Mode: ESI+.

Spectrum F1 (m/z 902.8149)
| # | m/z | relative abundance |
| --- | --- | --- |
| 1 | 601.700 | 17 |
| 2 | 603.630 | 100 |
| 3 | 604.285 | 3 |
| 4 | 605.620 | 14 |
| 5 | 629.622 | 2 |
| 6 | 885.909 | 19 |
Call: Ion formula C57H108NO6+; adduct and structure open. Confidence 0.90. Elutes at 1716 s.
Fragment ions: 605.620: C41H81O2+

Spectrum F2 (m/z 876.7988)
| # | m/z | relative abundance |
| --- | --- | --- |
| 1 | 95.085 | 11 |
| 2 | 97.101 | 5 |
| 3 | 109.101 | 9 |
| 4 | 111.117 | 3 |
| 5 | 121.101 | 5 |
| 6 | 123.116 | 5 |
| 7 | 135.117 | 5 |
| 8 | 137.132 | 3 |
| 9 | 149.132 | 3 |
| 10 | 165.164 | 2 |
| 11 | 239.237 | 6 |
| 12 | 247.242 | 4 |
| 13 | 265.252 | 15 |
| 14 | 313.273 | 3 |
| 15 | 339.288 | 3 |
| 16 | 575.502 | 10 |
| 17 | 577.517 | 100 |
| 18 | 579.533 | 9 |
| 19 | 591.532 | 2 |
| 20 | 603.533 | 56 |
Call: Lipid: TG 52:2 (C55H102O6, [M+NH4]+). Sum composition; the individual chains are not resolved. Elutes at 1724 s.
Fragment ions: 95.085: C7H11+ | 97.101: C7H13+ | 109.101: C8H13+ | 121.101: C9H13+ | 123.116: C9H15+ | 135.117: C10H15+ | 239.237: C16H31O+ | 247.242: C18H31+ | 265.252: C18H33O+ | 575.502: C37H67O4+ | 577.517: C37H69O4+ | 579.533: C37H71O4+ | 603.533: C39H71O4+

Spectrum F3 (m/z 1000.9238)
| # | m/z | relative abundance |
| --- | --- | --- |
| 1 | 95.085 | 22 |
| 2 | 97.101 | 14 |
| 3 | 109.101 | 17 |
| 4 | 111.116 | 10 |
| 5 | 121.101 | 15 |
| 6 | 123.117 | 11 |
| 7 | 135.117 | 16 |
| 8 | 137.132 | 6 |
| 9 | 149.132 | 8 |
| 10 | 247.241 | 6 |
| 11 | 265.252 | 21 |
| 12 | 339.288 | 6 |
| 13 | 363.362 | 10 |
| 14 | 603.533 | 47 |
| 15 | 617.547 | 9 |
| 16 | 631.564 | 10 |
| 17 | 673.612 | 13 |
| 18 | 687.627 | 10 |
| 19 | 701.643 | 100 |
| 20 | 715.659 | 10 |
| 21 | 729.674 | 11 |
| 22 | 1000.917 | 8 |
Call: Lipid: TG 61:3 (C64H118O6, [M+NH4]+). Elutes at 1857 s.
Fragment ions: 95.085: C7H11+ | 97.101: C7H13+ | 109.101: C8H13+ | 111.116: C8H15+ | 121.101: C9H13+ | 123.117: C9H15+ | 135.117: C10H15+ | 137.132: C10H17+ | 149.132: C11H17+ | 247.241: C18H31+ | 265.252: C18H33O+ | 339.288: C21H39O3+ | 363.362: C25H47O+ | 603.533: C39H71O4+ | 617.547: C40H73O4+ | 631.564: C41H75O4+ | 673.612: C44H81O4+ | 687.627: C45H83O4+ | 701.643: C46H85O4+ | 715.659: C47H87O4+ | 729.674: C48H89O4+ | 1000.917: precursor

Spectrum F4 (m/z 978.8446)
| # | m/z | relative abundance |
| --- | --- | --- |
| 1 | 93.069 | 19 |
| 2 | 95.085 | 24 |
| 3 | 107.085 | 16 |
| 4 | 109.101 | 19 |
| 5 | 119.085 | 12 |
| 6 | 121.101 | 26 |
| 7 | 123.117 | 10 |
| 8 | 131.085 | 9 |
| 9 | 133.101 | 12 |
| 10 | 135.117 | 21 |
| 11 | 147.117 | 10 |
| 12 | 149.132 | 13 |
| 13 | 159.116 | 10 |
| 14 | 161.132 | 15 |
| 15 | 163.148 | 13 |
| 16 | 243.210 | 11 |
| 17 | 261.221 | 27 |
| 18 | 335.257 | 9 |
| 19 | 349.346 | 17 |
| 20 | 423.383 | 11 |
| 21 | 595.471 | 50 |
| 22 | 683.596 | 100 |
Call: Level 3: TG 60:7 | C63H108O6 | [M+NH4]+. Elutes at 1696 s.
Fragment ions: 93.069: C7H9+ | 95.085: C7H11+ | 107.085: C8H11+ | 109.101: C8H13+ | 119.085: C9H11+ | 121.101: C9H13+ | 123.117: C9H15+ | 131.085: C10H11+ | 133.101: C10H13+ | 135.117: C10H15+ | 147.117: C11H15+ | 149.132: C11H17+ | 159.116: C12H15+ | 161.132: C12H17+ | 163.148: C12H19+ | 243.210: C18H27+ | 261.221: C18H29O+ | 335.257: C21H35O3+ | 349.346: C24H45O+ | 423.383: C27H51O3+ | 595.471: C39H63O4+ | 683.596: C45H79O4+

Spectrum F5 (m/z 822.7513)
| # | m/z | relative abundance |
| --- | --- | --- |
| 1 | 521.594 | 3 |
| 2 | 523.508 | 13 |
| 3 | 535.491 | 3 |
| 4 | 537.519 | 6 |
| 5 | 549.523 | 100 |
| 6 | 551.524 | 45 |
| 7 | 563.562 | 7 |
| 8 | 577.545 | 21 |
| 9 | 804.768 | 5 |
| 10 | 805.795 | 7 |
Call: Ion formula C51H100NO6+; adduct and structure open. Likely class: Glycerolipids. Confidence 0.95. Elutes at 1684 s.
Fragment ions: 523.508: C34H67O3+ | 549.523: C36H69O3+

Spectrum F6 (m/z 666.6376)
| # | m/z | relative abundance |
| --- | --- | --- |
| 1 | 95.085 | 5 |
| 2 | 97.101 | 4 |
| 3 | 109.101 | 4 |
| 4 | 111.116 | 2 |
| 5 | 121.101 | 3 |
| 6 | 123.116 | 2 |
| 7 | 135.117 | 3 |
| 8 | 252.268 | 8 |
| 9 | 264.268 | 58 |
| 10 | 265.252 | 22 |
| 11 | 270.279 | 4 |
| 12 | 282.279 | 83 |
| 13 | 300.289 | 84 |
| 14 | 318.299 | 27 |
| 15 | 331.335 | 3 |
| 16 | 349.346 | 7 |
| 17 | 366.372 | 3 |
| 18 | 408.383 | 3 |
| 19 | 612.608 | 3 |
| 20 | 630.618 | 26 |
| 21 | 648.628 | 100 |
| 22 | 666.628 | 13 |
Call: Ion formula C42H84NO4+; adduct and structure open. Likely class: Sphingolipids. Confidence 1.00. Elutes at 1450 s.
Fragment ions: 95.085: C7H11+ | 109.101: C8H13+ | 252.268: C17H34N+ | 264.268: C18H34N+ | 265.252: C18H33O+ | 282.279: C18H36NO+ | 300.289: C18H38NO2+ | 318.299: C18H40NO3+ | 349.346: C24H45O+ | 630.618: C42H80NO2+ | 648.628: C42H82NO3+

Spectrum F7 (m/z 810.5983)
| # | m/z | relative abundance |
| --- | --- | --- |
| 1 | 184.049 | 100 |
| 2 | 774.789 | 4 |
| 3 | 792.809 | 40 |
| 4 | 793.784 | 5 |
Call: Ion formula C46H85NO8P+; adduct and structure open. Likely class: Glycerophospholipids. Confidence 0.90. Elutes at 1246 s.

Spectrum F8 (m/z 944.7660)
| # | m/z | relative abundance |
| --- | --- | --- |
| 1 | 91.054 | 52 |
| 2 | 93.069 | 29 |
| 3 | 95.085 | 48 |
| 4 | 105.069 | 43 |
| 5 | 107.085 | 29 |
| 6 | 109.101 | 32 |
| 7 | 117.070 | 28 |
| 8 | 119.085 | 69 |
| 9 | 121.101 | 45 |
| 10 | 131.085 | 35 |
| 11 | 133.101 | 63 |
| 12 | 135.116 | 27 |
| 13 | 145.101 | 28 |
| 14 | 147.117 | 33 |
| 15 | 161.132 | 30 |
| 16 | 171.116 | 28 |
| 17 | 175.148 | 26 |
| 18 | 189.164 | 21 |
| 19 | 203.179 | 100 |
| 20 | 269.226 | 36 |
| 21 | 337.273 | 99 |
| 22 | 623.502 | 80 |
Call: triacylglycerol; TG 58:10; C61H98O6; [M+NH4]+. Only the total of carbons and double bonds is known. Elutes at 1608 s.
Fragment ions: 91.054: C7H7+ | 93.069: C7H9+ | 95.085: C7H11+ | 105.069: C8H9+ | 107.085: C8H11+ | 109.101: C8H13+ | 117.070: C9H9+ | 119.085: C9H11+ | 121.101: C9H13+ | 131.085: C10H11+ | 133.101: C10H13+ | 135.116: C10H15+ | 145.101: C11H13+ | 147.117: C11H15+ | 161.132: C12H17+ | 171.116: C13H15+ | 175.148: C13H19+ | 189.164: C14H21+ | 203.179: C15H23+ | 269.226: C20H29+ | 337.273: C21H37O3+ | 623.502: C41H67O4+

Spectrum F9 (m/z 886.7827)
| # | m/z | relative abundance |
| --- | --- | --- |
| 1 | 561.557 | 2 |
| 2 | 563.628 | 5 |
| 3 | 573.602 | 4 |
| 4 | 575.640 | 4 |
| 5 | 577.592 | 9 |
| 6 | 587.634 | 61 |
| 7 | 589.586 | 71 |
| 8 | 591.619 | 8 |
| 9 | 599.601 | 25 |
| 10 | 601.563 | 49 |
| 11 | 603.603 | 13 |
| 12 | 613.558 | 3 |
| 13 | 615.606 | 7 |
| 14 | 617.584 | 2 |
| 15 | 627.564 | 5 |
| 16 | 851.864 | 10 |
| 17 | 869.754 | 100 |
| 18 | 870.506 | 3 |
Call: Ion formula C56H104NO6+; adduct and structure open. Likely class: Glycerolipids. Confidence 0.91. Elutes at 1665 s.
Fragment ions: 577.592: C39H77O2+ | 615.606: C42H79O2+ | 869.754: C56H101O6+

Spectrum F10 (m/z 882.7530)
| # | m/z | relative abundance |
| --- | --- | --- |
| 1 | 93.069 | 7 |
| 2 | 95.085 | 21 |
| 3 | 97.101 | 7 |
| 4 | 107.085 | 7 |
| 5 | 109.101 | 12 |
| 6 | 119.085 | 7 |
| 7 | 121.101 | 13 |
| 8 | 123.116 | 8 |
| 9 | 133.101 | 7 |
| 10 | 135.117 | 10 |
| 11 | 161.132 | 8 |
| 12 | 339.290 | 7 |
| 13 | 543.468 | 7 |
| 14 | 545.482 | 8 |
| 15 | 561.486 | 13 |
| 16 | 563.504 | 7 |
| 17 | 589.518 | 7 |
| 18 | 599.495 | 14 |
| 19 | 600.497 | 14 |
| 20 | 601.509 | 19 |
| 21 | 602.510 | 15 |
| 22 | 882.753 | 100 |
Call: Ion formula C56H100NO6+; adduct and structure open. Likely class: Glycerolipids. Confidence 0.99. Elutes at 1627 s.
Fragment ions: 93.069: C7H9+ | 95.085: C7H11+ | 97.101: C7H13+ | 107.085: C8H11+ | 109.101: C8H13+ | 119.085: C9H11+ | 121.101: C9H13+ | 123.116: C9H15+ | 133.101: C10H13+ | 135.117: C10H15+ | 161.132: C12H17+ | 339.290: C21H39O3+ | 561.486: C36H65O4+ | 563.504: C36H67O4+ | 589.518: C38H69O4+ | 600.497: C38H66NO4+ | 882.753: precursor

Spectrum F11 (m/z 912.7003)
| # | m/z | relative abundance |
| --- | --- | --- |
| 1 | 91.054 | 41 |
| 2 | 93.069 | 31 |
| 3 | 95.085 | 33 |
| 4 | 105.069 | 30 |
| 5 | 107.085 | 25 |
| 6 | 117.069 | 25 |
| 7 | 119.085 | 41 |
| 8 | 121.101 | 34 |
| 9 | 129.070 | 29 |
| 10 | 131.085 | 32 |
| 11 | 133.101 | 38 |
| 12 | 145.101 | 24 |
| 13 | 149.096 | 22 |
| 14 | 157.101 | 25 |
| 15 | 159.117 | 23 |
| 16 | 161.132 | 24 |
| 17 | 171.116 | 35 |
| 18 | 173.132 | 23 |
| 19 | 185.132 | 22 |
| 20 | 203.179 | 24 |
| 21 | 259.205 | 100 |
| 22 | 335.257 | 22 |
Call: C59H90O6, [M+NH4]+: TG 56:12 or an isomer (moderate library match). Belongs to triacylglycerol. Elutes at 1498 s.
Fragment ions: 91.054: C7H7+ | 93.069: C7H9+ | 95.085: C7H11+ | 105.069: C8H9+ | 107.085: C8H11+ | 117.069: C9H9+ | 119.085: C9H11+ | 121.101: C9H13+ | 129.070: C10H9+ | 131.085: C10H11+ | 133.101: C10H13+ | 145.101: C11H13+ | 157.101: C12H13+ | 159.117: C12H15+ | 161.132: C12H17+ | 171.116: C13H15+ | 173.132: C13H17+ | 185.132: C14H17+ | 259.205: C18H27O+ | 335.257: C21H35O3+

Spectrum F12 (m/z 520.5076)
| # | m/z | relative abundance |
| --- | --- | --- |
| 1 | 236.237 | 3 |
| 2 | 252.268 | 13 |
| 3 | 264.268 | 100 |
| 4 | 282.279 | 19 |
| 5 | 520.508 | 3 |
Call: Ion formula C34H66NO2+; adduct and structure open. Likely class: Sphingolipids. Confidence 1.00. Elutes at 1273 s.
Fragment ions: 252.268: C17H34N+ | 264.268: C18H34N+ | 282.279: C18H36NO+ | 520.508: precursor

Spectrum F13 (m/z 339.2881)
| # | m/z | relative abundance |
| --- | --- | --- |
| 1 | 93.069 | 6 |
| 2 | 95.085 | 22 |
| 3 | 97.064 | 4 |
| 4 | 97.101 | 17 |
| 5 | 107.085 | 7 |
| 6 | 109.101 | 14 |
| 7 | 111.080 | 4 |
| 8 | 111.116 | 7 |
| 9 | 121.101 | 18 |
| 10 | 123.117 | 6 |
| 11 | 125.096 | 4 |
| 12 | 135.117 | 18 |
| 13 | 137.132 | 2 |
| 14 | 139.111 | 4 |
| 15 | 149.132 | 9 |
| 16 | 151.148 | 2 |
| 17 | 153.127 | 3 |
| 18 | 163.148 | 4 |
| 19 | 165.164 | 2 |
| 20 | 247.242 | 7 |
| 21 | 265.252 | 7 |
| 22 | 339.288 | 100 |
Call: Ion formula C21H39O3+; adduct and structure open. May be an in-source fragment. Confidence 1.00. Elutes at 1420 s.
Fragment ions: 93.069: C7H9+ | 95.085: C7H11+ | 97.064: C6H9O+ | 97.101: C7H13+ | 107.085: C8H11+ | 109.101: C8H13+ | 111.080: C7H11O+ | 111.116: C8H15+ | 121.101: C9H13+ | 123.117: C9H15+ | 125.096: C8H13O+ | 135.117: C10H15+ | 137.132: C10H17+ | 139.111: C9H15O+ | 149.132: C11H17+ | 151.148: C11H19+ | 153.127: C10H17O+ | 163.148: C12H19+ | 165.164: C12H21+ | 247.242: C18H31+ | 265.252: C18H33O+ | 339.288: precursor

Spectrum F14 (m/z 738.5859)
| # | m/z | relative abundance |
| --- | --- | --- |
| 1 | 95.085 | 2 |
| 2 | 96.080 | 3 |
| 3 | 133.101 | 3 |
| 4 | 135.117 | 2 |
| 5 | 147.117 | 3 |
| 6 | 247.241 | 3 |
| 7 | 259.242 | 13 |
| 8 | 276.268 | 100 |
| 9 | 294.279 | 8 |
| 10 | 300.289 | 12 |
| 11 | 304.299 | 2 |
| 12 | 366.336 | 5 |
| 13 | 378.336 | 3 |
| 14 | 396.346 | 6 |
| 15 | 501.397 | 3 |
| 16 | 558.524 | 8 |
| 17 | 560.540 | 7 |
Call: C43H80NO8+; most likely C43H79NO8 as [M+H]+. No structure assigned. Likely class: Sphingolipids. Confidence 0.93. Elutes at 1240 s.
Fragment ions: 259.242: C19H31+ | 276.268: C19H34N+ | 294.279: C19H36NO+ | 300.289: C18H38NO2+ | 366.336: C23H44NO2+ | 396.346: C24H46NO3+ | 558.524: C37H68NO2+ | 560.540: C37H70NO2+

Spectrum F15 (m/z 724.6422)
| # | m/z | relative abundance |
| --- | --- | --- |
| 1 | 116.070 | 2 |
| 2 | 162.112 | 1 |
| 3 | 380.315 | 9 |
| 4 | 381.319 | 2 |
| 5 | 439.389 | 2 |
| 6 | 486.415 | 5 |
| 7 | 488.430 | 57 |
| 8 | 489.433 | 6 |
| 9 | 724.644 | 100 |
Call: Precursor ion composition C44H86NO6+; no structure assigned. Elutes at 1360 s.
Fragment ions: 380.315: C23H42NO3+ | 486.415: C28H56NO5+ | 488.430: C28H58NO5+ | 724.644: precursor

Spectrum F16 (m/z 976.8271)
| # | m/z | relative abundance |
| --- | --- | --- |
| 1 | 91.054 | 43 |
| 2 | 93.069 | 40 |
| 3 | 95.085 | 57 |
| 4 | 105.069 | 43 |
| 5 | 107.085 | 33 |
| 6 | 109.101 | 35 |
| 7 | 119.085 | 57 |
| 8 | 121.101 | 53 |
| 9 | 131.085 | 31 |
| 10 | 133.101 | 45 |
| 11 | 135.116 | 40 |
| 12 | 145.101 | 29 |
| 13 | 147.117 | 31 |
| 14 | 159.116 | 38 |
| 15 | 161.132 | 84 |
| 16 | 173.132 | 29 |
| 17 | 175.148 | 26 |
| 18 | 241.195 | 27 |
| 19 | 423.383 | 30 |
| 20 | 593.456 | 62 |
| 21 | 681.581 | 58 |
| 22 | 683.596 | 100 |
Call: Lipid: TG 60:8 (C63H106O6, [M+NH4]+). Elutes at 1678 s.
Fragment ions: 91.054: C7H7+ | 93.069: C7H9+ | 95.085: C7H11+ | 105.069: C8H9+ | 107.085: C8H11+ | 109.101: C8H13+ | 119.085: C9H11+ | 121.101: C9H13+ | 131.085: C10H11+ | 133.101: C10H13+ | 135.116: C10H15+ | 145.101: C11H13+ | 147.117: C11H15+ | 159.116: C12H15+ | 161.132: C12H17+ | 173.132: C13H17+ | 175.148: C13H19+ | 241.195: C18H25+ | 423.383: C27H51O3+ | 593.456: C39H61O4+ | 681.581: C45H77O4+ | 683.596: C45H79O4+

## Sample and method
Source given for the study: soil microbial community
MS platform: LTQ Orbitrap Velos Pro
This injection: time: 20 min after wet-up; material: arid grassland soil; method: LC-MS/MS positive mode, reversed-phase lipidomics; treatment: rewetting with water to 19% gravimetric water
Title: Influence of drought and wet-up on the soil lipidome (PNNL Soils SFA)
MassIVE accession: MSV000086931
